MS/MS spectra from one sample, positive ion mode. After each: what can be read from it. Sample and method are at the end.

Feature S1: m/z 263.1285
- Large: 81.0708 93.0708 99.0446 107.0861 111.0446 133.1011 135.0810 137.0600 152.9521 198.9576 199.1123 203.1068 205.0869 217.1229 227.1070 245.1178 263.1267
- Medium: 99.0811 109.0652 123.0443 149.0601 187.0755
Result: Composition C15H19O4+; not identified further. Confidence 1.00. It comes off at 1.7 min.
Peak formulas, by exact mass: m/z 81.0708 C6H9+; m/z 93.0708 C7H9+; m/z 99.0446 C5H7O2+; m/z 99.0811 C6H11O+; m/z 107.0861 C8H11+; m/z 109.0652 C7H9O+; m/z 111.0446 C6H7O2+; m/z 123.0443 C7H7O2+; m/z 133.1011 C10H13+; m/z 135.0810 C9H11O+; m/z 137.0600 C8H9O2+; m/z 149.0601 C9H9O2+; m/z 187.0755 C12H11O2+; m/z 199.1123 C14H15O+; m/z 203.1068 C13H15O2+; m/z 205.0869 C12H13O3+; m/z 217.1229 C14H17O2+; m/z 227.1070 C15H15O2+; m/z 245.1178 C15H17O3+; m/z 263.1267 C15H19O4+ (precursor)

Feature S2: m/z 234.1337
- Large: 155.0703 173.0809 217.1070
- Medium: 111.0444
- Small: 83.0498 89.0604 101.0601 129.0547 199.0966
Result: Composition C10H20NO5+; not identified further. Confidence 1.00. It comes off at 1.5 min.
Peak formulas, by exact mass: m/z 83.0498 C5H7O+; m/z 89.0604 C4H9O2+; m/z 101.0601 C5H9O2+; m/z 111.0444 C6H7O2+; m/z 129.0547 C6H9O3+; m/z 155.0703 C8H11O3+; m/z 173.0809 C8H13O4+; m/z 199.0966 C10H15O4+; m/z 217.1070 C10H17O5+

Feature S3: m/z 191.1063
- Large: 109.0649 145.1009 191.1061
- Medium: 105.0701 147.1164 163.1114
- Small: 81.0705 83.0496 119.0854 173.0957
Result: Composition C12H15O2+; not identified further. Confidence 1.00. It comes off at 1.9 min.
Peak formulas, by exact mass: m/z 81.0705 C6H9+; m/z 83.0496 C5H7O+; m/z 105.0701 C8H9+; m/z 109.0649 C7H9O+; m/z 119.0854 C9H11+; m/z 145.1009 C11H13+; m/z 147.1164 C11H15+; m/z 163.1114 C11H15O+; m/z 173.0957 C12H13O+; m/z 191.1061 C12H15O2+ (precursor)

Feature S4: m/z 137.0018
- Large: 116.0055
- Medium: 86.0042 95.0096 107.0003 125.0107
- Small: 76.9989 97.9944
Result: No confident match or formula. It comes off at 1.5 min.

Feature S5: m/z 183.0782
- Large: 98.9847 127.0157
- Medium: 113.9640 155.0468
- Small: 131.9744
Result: Best structure, with high confidence: Triethyl phosphate, CCOP(=O)(OCC)OCC (C6H15O4P, [M+H]+). Class: Organic phosphoric acids and derivatives. Confidence 0.97. It comes off at 1.8 min.
Candidates for C6H15O4P [M+H]+, with the chance of each: Triethyl phosphate, CCOP(=O)(OCC)OCC 0.97; not listed 0.03
Peak formulas, by exact mass: m/z 98.9847 H4O4P+; m/z 127.0157 C2H8O4P+; m/z 155.0468 C4H12O4P+

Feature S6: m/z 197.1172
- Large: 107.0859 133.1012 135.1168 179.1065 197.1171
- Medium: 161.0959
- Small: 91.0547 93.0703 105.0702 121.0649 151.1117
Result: Neutral formula C11H16O3 ([M+H]+); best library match Loliolide, SMILES C12(C)CC(O)CC(C)(C)C1=CC(=O)O2. Compound class: Organoheterocyclic compounds > Benzofurans. It comes off at 1.6 min.
Peak formulas, by exact mass: m/z 91.0547 C7H7+; m/z 93.0703 C7H9+; m/z 105.0702 C8H9+; m/z 107.0859 C8H11+; m/z 121.0649 C8H9O+; m/z 133.1012 C10H13+; m/z 135.1168 C10H15+; m/z 151.1117 C10H15O+; m/z 161.0959 C11H13O+; m/z 179.1065 C11H15O2+; m/z 197.1171 C11H17O3+ (precursor)

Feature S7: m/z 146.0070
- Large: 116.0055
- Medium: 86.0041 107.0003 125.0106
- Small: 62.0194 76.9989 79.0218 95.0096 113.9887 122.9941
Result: No annotation. It comes off at 1.4 min.

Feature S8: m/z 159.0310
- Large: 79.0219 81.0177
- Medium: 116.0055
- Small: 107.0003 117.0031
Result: Unknown. It comes off at 1.2 min.

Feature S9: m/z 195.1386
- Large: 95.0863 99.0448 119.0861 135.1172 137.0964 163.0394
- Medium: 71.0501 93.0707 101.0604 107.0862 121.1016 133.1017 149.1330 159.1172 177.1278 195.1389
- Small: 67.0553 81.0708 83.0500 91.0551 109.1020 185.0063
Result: Composition C12H19O2+; not identified further. Confidence 1.00. It comes off at 1.8 min.
Peak formulas, by exact mass: m/z 67.0553 C5H7+; m/z 71.0501 C4H7O+; m/z 81.0708 C6H9+; m/z 83.0500 C5H7O+; m/z 91.0551 C7H7+; m/z 93.0707 C7H9+; m/z 95.0863 C7H11+; m/z 99.0448 C5H7O2+; m/z 101.0604 C5H9O2+; m/z 107.0862 C8H11+; m/z 109.1020 C8H13+; m/z 119.0861 C9H11+; m/z 121.1016 C9H13+; m/z 133.1017 C10H13+; m/z 135.1172 C10H15+; m/z 137.0964 C9H13O+; m/z 149.1330 C11H17+; m/z 159.1172 C12H15+; m/z 177.1278 C12H17O+; m/z 195.1389 C12H19O2+ (precursor)

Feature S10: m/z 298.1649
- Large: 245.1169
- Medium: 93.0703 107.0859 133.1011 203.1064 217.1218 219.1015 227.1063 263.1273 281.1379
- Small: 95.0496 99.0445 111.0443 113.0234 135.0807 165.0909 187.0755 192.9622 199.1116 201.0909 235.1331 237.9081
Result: Ion C15H24NO5+, likely [M+NH4]+ of C15H20O5; structure open. Class: Prenol lipids. Confidence 0.92. It comes off at 1.7 min.
Peak formulas, by exact mass: m/z 93.0703 C7H9+; m/z 95.0496 C6H7O+; m/z 99.0445 C5H7O2+; m/z 107.0859 C8H11+; m/z 111.0443 C6H7O2+; m/z 113.0234 C5H5O3+; m/z 133.1011 C10H13+; m/z 135.0807 C9H11O+; m/z 165.0909 C10H13O2+; m/z 187.0755 C12H11O2+; m/z 199.1116 C14H15O+; m/z 201.0909 C13H13O2+; m/z 203.1064 C13H15O2+; m/z 217.1218 C14H17O2+; m/z 219.1015 C13H15O3+; m/z 227.1063 C15H15O2+; m/z 235.1331 C14H19O3+; m/z 245.1169 C15H17O3+; m/z 263.1273 C15H19O4+; m/z 281.1379 C15H21O5+

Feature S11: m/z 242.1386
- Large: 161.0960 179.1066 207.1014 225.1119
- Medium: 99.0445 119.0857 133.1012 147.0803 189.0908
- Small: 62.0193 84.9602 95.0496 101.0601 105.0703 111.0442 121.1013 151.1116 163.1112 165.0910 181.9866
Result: Ion C12H20NO4+, likely [M+NH4]+ of C12H16O4; structure open. Confidence 0.91. It comes off at 1.6 min.
Peak formulas, by exact mass: m/z 95.0496 C6H7O+; m/z 99.0445 C5H7O2+; m/z 101.0601 C5H9O2+; m/z 105.0703 C8H9+; m/z 111.0442 C6H7O2+; m/z 119.0857 C9H11+; m/z 121.1013 C9H13+; m/z 133.1012 C10H13+; m/z 147.0803 C10H11O+; m/z 151.1116 C10H15O+; m/z 161.0960 C11H13O+; m/z 163.1112 C11H15O+; m/z 165.0910 C10H13O2+; m/z 179.1066 C11H15O2+; m/z 189.0908 C12H13O2+; m/z 207.1014 C12H15O3+; m/z 225.1119 C12H17O4+

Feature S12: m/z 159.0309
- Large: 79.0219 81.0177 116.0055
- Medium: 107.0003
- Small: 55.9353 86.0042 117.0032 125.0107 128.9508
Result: No confident match or formula. It comes off at 1.6 min.

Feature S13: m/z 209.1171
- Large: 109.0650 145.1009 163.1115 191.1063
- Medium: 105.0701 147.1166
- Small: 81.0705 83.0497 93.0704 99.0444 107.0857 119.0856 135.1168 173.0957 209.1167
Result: Composition C12H17O3+; not identified further. Confidence 1.00. It comes off at 2.0 min.
Peak formulas, by exact mass: m/z 81.0705 C6H9+; m/z 83.0497 C5H7O+; m/z 93.0704 C7H9+; m/z 99.0444 C5H7O2+; m/z 105.0701 C8H9+; m/z 107.0857 C8H11+; m/z 109.0650 C7H9O+; m/z 119.0856 C9H11+; m/z 135.1168 C10H15+; m/z 145.1009 C11H13+; m/z 147.1166 C11H15+; m/z 163.1115 C11H15O+; m/z 173.0957 C12H13O+; m/z 191.1063 C12H15O2+; m/z 209.1167 C12H17O3+ (precursor)

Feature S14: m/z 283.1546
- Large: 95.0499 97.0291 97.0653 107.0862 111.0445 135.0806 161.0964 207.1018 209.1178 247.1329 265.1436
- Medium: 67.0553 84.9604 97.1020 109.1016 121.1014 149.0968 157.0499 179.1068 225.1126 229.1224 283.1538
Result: Composition C15H23O5+; not identified further. Confidence 1.00. It comes off at 1.8 min.
Peak formulas, by exact mass: m/z 67.0553 C5H7+; m/z 95.0499 C6H7O+; m/z 97.0291 C5H5O2+; m/z 97.0653 C6H9O+; m/z 97.1020 C7H13+; m/z 107.0862 C8H11+; m/z 109.1016 C8H13+; m/z 111.0445 C6H7O2+; m/z 121.1014 C9H13+; m/z 135.0806 C9H11O+; m/z 149.0968 C10H13O+; m/z 157.0499 C7H9O4+; m/z 161.0964 C11H13O+; m/z 179.1068 C11H15O2+; m/z 207.1018 C12H15O3+; m/z 209.1178 C12H17O3+; m/z 225.1126 C12H17O4+; m/z 229.1224 C15H17O2+; m/z 247.1329 C15H19O3+; m/z 265.1436 C15H21O4+; m/z 283.1538 C15H23O5+ (precursor)

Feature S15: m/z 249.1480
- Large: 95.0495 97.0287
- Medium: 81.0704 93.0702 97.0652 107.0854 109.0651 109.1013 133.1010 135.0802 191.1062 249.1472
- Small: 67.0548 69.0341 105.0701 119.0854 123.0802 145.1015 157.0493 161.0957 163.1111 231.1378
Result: Composition C15H21O3+; not identified further. Confidence 1.00. It comes off at 1.9 min.
Peak formulas, by exact mass: m/z 67.0548 C5H7+; m/z 69.0341 C4H5O+; m/z 81.0704 C6H9+; m/z 93.0702 C7H9+; m/z 95.0495 C6H7O+; m/z 97.0287 C5H5O2+; m/z 97.0652 C6H9O+; m/z 105.0701 C8H9+; m/z 107.0854 C8H11+; m/z 109.0651 C7H9O+; m/z 109.1013 C8H13+; m/z 119.0854 C9H11+; m/z 123.0802 C8H11O+; m/z 133.1010 C10H13+; m/z 135.0802 C9H11O+; m/z 145.1015 C11H13+; m/z 161.0957 C11H13O+; m/z 163.1111 C11H15O+; m/z 191.1062 C12H15O2+; m/z 231.1378 C15H19O2+; m/z 249.1472 C15H21O3+ (precursor)

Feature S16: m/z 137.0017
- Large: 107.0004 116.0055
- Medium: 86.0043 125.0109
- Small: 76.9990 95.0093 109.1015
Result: Unknown. It comes off at 1.4 min.

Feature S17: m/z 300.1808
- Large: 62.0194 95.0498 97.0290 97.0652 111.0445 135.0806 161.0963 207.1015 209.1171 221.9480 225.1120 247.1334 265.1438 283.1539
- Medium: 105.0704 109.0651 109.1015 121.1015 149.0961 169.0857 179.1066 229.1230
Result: Ion C15H26NO5+, likely [M+NH4]+ of C15H22O5; structure open. Confidence 0.99. It comes off at 1.8 min.
Peak formulas, by exact mass: m/z 95.0498 C6H7O+; m/z 97.0290 C5H5O2+; m/z 97.0652 C6H9O+; m/z 105.0704 C8H9+; m/z 109.0651 C7H9O+; m/z 109.1015 C8H13+; m/z 111.0445 C6H7O2+; m/z 121.1015 C9H13+; m/z 135.0806 C9H11O+; m/z 149.0961 C10H13O+; m/z 161.0963 C11H13O+; m/z 169.0857 C9H13O3+; m/z 179.1066 C11H15O2+; m/z 207.1015 C12H15O3+; m/z 209.1171 C12H17O3+; m/z 225.1120 C12H17O4+; m/z 229.1230 C15H17O2+; m/z 247.1334 C15H19O3+; m/z 265.1438 C15H21O4+; m/z 283.1539 C15H23O5+

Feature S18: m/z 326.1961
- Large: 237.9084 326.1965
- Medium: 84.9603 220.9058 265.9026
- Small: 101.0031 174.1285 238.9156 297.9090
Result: Unassigned. It comes off at 1.6 min.

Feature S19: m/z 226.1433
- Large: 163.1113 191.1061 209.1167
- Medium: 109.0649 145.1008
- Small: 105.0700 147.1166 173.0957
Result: Ion C12H20NO3+, likely [M+NH4]+ of C12H16O3; structure open. Confidence 0.98. It comes off at 1.9 min.
Candidates for C12H16O3 [M+NH4]+, with the chance of each: Coronafacic acid, CCC1C=C(C(=O)O)C2CCC(=O)C2C1 0.10; not listed 0.90
Peak formulas, by exact mass: m/z 105.0700 C8H9+; m/z 109.0649 C7H9O+; m/z 145.1008 C11H13+; m/z 147.1166 C11H15+; m/z 163.1113 C11H15O+; m/z 173.0957 C12H13O+; m/z 191.1061 C12H15O2+; m/z 209.1167 C12H17O3+

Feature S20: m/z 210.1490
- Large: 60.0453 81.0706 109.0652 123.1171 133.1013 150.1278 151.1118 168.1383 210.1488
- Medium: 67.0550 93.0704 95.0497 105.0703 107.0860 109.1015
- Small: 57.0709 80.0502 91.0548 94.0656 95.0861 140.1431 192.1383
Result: Ion C12H20NO2+, likely [M+H]+ of C12H19NO2; structure open. Confidence 0.85. It comes off at 1.2 min.
Peak formulas, by exact mass: m/z 57.0709 C4H9+; m/z 60.0453 C2H6NO+; m/z 67.0550 C5H7+; m/z 80.0502 C5H6N+; m/z 81.0706 C6H9+; m/z 91.0548 C7H7+; m/z 93.0704 C7H9+; m/z 94.0656 C6H8N+; m/z 95.0497 C6H7O+; m/z 95.0861 C7H11+; m/z 105.0703 C8H9+; m/z 107.0860 C8H11+; m/z 109.0652 C7H9O+; m/z 109.1015 C8H13+; m/z 123.1171 C9H15+; m/z 133.1013 C10H13+; m/z 140.1431 C9H18N+; m/z 150.1278 C10H16N+; m/z 151.1118 C10H15O+; m/z 168.1383 C10H18NO+; m/z 192.1383 C12H18NO+; m/z 210.1488 C12H20NO2+ (precursor)

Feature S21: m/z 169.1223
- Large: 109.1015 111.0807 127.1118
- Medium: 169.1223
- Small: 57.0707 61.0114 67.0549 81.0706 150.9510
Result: Composition C10H17O2+; not identified further. Confidence 1.00. It comes off at 1.6 min.
Peak formulas, by exact mass: m/z 57.0707 C4H9+; m/z 67.0549 C5H7+; m/z 81.0706 C6H9+; m/z 109.1015 C8H13+; m/z 111.0807 C7H11O+; m/z 127.1118 C8H15O+; m/z 169.1223 C10H17O2+ (precursor)

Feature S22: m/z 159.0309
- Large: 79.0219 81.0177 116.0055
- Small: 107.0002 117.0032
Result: Not annotated. It comes off at 1.3 min.

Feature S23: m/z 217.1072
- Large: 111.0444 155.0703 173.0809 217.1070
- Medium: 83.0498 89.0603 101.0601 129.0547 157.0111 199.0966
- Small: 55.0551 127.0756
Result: Composition C10H17O5+; not identified further. Confidence 0.99. It comes off at 1.5 min.
Peak formulas, by exact mass: m/z 55.0551 C4H7+; m/z 83.0498 C5H7O+; m/z 89.0603 C4H9O2+; m/z 101.0601 C5H9O2+; m/z 111.0444 C6H7O2+; m/z 127.0756 C7H11O2+; m/z 129.0547 C6H9O3+; m/z 155.0703 C8H11O3+; m/z 173.0809 C8H13O4+; m/z 199.0966 C10H15O4+; m/z 217.1070 C10H17O5+ (precursor)

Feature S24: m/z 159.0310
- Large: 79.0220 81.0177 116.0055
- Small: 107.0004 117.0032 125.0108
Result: No annotation. It comes off at 1.4 min.

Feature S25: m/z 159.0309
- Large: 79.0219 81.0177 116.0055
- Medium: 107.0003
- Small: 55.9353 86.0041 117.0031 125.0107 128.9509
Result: Unassigned. It comes off at 1.6 min.

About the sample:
Species: Globba schomburgkii
Mass spectrometer: Q Exactive
Extract: ethyl acetate (100%)
Material: leaves
Method: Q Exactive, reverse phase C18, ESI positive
Title: sdiv ecometabolomics toydataset
Keywords: ecometabolomics
